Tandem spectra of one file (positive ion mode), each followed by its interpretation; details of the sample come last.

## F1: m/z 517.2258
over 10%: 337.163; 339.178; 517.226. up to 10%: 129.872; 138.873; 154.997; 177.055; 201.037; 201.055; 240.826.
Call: C22H38NaO12+; most likely C22H38O12 as [M+Na]+. No structure assigned. Confidence 0.97. Eluted at 3.8 min.
Possible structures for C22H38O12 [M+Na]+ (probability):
  15% C=CC(C)(CCC=C(C)COC1OC(CO)C(O)C(O)C1O)OC1OC(CO)C(O)C(O)C1O (in silico)
  13% CC(=CCOC1OC(CO)C(O)C(O)C1O)CCC=C(C)COC1OC(CO)C(O)C(O)C1O
  72% not listed
Peak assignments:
  177.055 C10H9O3+
  201.037 C6H10NaO6+
  201.055 C12H9O3+
  337.163 C16H26NaO6+ (C6H12O6 lost)
  339.178 C16H28NaO6+ (C6H10O6 lost)
  517.226 precursor

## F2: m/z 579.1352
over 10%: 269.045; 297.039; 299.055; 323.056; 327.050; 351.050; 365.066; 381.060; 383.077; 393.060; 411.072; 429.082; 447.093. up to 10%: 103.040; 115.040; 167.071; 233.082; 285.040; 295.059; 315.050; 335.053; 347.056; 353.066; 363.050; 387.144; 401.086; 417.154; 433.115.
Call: C26H27O15+; most likely C26H26O15 as [M+H]+. No structure assigned. Confidence 0.88. Eluted at 4.0 min.
Peak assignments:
  115.040 C5H7O3+
  167.071 C9H11O3+
  269.045 C15H9O5+
  285.040 C15H9O6+
  297.039 C16H9O6+
  299.055 C16H11O6+
  315.050 C16H11O7+
  323.056 C18H11O6+
  327.050 C17H11O7+
  351.050 C19H11O7+
  353.066 C19H13O7+
  365.066 C20H13O7+
  381.060 C20H13O8+ (C6H14O7 lost)
  383.077 C20H15O8+ (C6H12O7 lost)
  387.144 C21H23O7+ (C5H4O8 lost)
  401.086 C20H17O9+ (C6H10O6 lost)
  411.072 C21H15O9+ (C5H12O6 lost)
  429.082 C21H17O10+ (C5H10O5 lost)
  447.093 C21H19O11+ (C5H8O4 lost)

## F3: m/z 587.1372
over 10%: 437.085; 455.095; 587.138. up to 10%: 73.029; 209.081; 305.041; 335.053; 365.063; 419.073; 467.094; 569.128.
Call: Tentative: Isovitexin 2''-O-arabinoside (C26H28O14, [M+Na]+), O=c1cc(-c2ccc(O)cc2)oc2cc(O)c(C3OC(CO)C(O)C(O)C3OC3OCC(O)C(O)C3O)c(O)c12, or a close isomer. Eluted at 4.3 min.
Peak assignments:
  73.029 C3H5O2+
  305.041 C16H10NaO5+
  335.053 C17H12NaO6+
  365.063 C18H14NaO7+
  419.073 C21H16NaO8+ (C5H12O6 lost)
  455.095 C21H20NaO10+ (C5H8O4 lost)
  467.094 C22H20NaO10+ (C4H8O4 lost)
  569.128 C26H26NaO13+ (H2O lost)
  587.138 precursor

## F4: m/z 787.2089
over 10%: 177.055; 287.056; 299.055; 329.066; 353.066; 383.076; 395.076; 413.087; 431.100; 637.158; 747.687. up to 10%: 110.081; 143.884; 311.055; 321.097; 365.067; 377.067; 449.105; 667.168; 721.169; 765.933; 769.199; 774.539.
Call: [M+H]+ of C37H38O19: COc1cc(C=CC(=O)OCC2OC(OC3C(c4c(O)cc5oc(-c6ccc(O)c(O)c6)cc(=O)c5c4O)OC(CO)C(O)C3O)C(O)C(O)C2O)ccc1O, or an isomer much like it. Confidence 0.95. Eluted at 4.4 min.
Possible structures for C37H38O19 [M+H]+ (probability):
  18% COc1cc(C=CC(=O)OCC2OC(OC3C(c4c(O)cc5oc(-c6ccc(O)c(O)c6)cc(=O)c5c4O)OC(CO)C(O)C3O)C(O)C(O)C2O)ccc1O
  8% 7-O-(6-feruoylglucosyl)isoorientin, COc1cc(C=CC(=O)OCC2OC(Oc3cc4oc(-c5ccc(O)c(O)c5)cc(=O)c4c(O)c3C3OC(CO)C(O)C(O)C3O)C(O)C(O)C2O)ccc1O
  74% not listed
Peak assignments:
  177.055 C10H9O3+
  287.056 C15H11O6+
  299.055 C16H11O6+
  311.055 C17H11O6+
  321.097 C16H17O7+
  329.066 C17H13O7+
  353.066 C19H13O7+
  365.067 C20H13O7+
  377.067 C21H13O7+
  383.076 C20H15O8+
  395.076 C21H15O8+
  413.087 C21H17O9+
  667.168 C33H31O15+ (C4H8O4 lost)
  769.199 C37H37O18+ (H2O lost)

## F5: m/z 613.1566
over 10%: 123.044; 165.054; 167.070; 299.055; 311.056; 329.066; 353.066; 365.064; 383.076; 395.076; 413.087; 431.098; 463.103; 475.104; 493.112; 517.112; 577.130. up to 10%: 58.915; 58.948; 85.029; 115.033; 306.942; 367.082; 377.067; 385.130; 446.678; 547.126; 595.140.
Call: C30H29O14+; most likely C30H28O14 as [M+H]+. No structure assigned. Confidence 0.99. Eluted at 4.5 min.
Peak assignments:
  85.029 C4H5O2+
  123.044 C7H7O2+
  165.054 C9H9O3+
  167.070 C9H11O3+
  299.055 C16H11O6+
  311.056 C17H11O6+
  329.066 C17H13O7+
  353.066 C19H13O7+
  365.064 C20H13O7+
  367.082 C20H15O7+
  377.067 C21H13O7+
  383.076 C20H15O8+
  385.130 C21H21O7+
  395.076 C21H15O8+
  413.087 C21H17O9+
  431.098 C21H19O10+ (C9H10O4 lost)
  463.103 C25H19O9+ (C5H10O5 lost)
  475.104 C26H19O9+ (C4H10O5 lost)
  493.112 C26H21O10+ (C4H8O4 lost)
  517.112 C28H21O10+ (C2H8O4 lost)
  547.126 C29H23O11+ (CH6O3 lost)

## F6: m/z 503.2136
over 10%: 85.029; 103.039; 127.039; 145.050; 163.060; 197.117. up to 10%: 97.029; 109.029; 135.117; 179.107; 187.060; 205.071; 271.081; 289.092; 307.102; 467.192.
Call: Composition C23H35O12+; not identified further. Likely class: Saccharolipids. Confidence 1.00. Eluted at 4.6 min.
Peak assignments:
  85.029 C4H5O2+
  97.029 C5H5O2+
  103.039 C4H7O3+
  109.029 C6H5O2+
  127.039 C6H7O3+
  145.050 C6H9O4+
  163.060 C6H11O5+
  179.107 C11H15O2+
  197.117 C11H17O3+
  271.081 C12H15O7+

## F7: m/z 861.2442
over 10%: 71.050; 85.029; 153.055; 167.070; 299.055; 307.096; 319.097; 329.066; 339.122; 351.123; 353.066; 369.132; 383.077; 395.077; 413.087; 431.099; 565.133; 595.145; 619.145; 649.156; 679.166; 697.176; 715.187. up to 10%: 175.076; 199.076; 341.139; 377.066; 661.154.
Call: Composition C40H45O21+; not identified further. Confidence 0.91. Eluted at 4.6 min.
Peak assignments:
  71.050 C4H7O+
  85.029 C4H5O2+
  153.055 C8H9O3+
  167.070 C9H11O3+
  175.076 C11H11O2+
  199.076 C13H11O2+
  299.055 C16H11O6+
  307.096 C19H15O4+
  319.097 C20H15O4+
  329.066 C17H13O7+
  339.122 C20H19O5+
  341.139 C20H21O5+
  351.123 C21H19O5+
  353.066 C19H13O7+
  369.132 C21H21O6+
  377.066 C21H13O7+
  383.077 C20H15O8+
  395.077 C21H15O8+
  413.087 C21H17O9+
  431.099 C21H19O10+
  565.133 C29H25O12+
  595.145 C30H27O13+
  619.145 C32H27O13+
  649.156 C33H29O14+
  679.166 C34H31O15+ (C6H14O6 lost)
  697.176 C34H33O16+ (C6H12O5 lost)
  715.187 C34H35O17+ (C6H10O4 lost)

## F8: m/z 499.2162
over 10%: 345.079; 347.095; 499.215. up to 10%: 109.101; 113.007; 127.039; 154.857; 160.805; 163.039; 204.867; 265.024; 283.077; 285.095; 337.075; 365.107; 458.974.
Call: C22H36NaO11+; most likely C22H36O11 as [M+Na]+. No structure assigned. Confidence 0.96. Eluted at 4.6 min.
Possible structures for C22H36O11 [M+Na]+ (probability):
  14% C=CC(C)(CCC=C(C)CO)OC1OC(COC(=O)CC(C)(O)CC(=O)O)C(O)C(O)C1O (in silico)
  86% not listed
Peak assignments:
  109.101 C8H13+
  127.039 C6H7O3+
  163.039 C9H7O3+
  285.095 C11H18NaO7+
  345.079 C12H18NaO10+ (C10H18O lost)
  347.095 C12H20NaO10+ (C10H16O lost)
  499.215 precursor

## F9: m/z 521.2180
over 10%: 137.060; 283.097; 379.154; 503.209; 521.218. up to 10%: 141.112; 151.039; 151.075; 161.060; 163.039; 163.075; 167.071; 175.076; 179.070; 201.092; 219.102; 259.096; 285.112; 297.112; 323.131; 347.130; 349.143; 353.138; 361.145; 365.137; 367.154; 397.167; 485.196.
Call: Composition C30H33O8+; not identified further. Confidence 0.98. Eluted at 4.8 min.
Peak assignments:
  137.060 C8H9O2+
  151.039 C8H7O3+
  151.075 C9H11O2+
  163.039 C9H7O3+
  163.075 C10H11O2+
  167.071 C9H11O3+
  175.076 C11H11O2+
  179.070 C10H11O3+
  283.097 C17H15O4+
  297.112 C18H17O4+
  361.145 C23H21O4+ (C7H12O4 lost)
  367.154 C22H23O5+ (C8H10O3 lost)
  379.154 C23H23O5+ (C7H10O3 lost)
  485.196 C30H29O6+ (2 H2O lost)
  503.209 C30H31O7+ (H2O lost)
  521.218 precursor

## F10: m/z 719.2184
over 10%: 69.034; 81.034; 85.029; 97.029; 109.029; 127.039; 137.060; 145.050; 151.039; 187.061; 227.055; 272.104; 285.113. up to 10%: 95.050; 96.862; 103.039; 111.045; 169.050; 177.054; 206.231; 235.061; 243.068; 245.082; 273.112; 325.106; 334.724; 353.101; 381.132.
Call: Composition C34H39O17+; not identified further. Confidence 0.90. Eluted at 5.0 min.
Peak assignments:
  69.034 C4H5O+
  81.034 C5H5O+
  85.029 C4H5O2+
  95.050 C6H7O+
  97.029 C5H5O2+
  103.039 C4H7O3+
  109.029 C6H5O2+
  111.045 C6H7O2+
  127.039 C6H7O3+
  137.060 C8H9O2+
  145.050 C6H9O4+
  151.039 C8H7O3+
  169.050 C8H9O4+
  177.054 C10H9O3+
  187.061 C8H11O5+
  227.055 C10H11O6+
  235.061 C12H11O5+
  245.082 C14H13O4+
  272.104 C16H16O4+•
  273.112 C16H17O4+
  285.113 C17H17O4+
  325.106 C19H17O5+
  353.101 C20H17O6+
  381.132 C22H21O6+

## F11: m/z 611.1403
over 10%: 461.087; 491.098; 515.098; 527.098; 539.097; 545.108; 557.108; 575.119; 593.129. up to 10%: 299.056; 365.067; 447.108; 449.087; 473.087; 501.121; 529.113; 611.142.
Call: C30H27O14+; most likely C30H26O14 as [M+H]+. No structure assigned. Likely class: Flavonoids. Confidence 0.95. Eluted at 5.0 min.
Peak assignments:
  449.087 C24H17O9+ (C6H10O5 lost)
  461.087 C25H17O9+ (C5H10O5 lost)
  473.087 C26H17O9+ (C4H10O5 lost)
  491.098 C26H19O10+ (C4H8O4 lost)
  501.121 C28H21O9+ (C2H6O5 lost)
  515.098 C28H19O10+ (C2H8O4 lost)
  527.098 C29H19O10+ (CH8O4 lost)
  529.113 C29H21O10+ (CH6O4 lost)
  539.097 C30H19O10+ (H8O4 lost)
  545.108 C29H21O11+ (CH6O3 lost)
  557.108 C30H21O11+ (3 H2O lost)
  575.119 C30H23O12+ (2 H2O lost)
  593.129 C30H25O13+ (H2O lost)
  611.142 precursor

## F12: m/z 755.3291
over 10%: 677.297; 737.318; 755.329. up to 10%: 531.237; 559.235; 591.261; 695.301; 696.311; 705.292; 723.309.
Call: Ion C39H44FN8O7+; neutral C39H43FN8O7, RDBE 22; structure open. Eluted at 7.9 min.
Peak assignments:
  737.318 C39H42FN8O6+ (H2O lost)
  755.329 precursor

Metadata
Species: Phlox paniculata
MS platform: Orbitrap Fusion
Study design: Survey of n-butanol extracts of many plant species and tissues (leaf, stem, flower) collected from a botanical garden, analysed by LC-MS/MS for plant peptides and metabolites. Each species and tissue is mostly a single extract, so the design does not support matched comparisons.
Material: leaf
Setting: botanical garden, adult live plants
Dataset: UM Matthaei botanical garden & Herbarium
Tags: Plant peptides
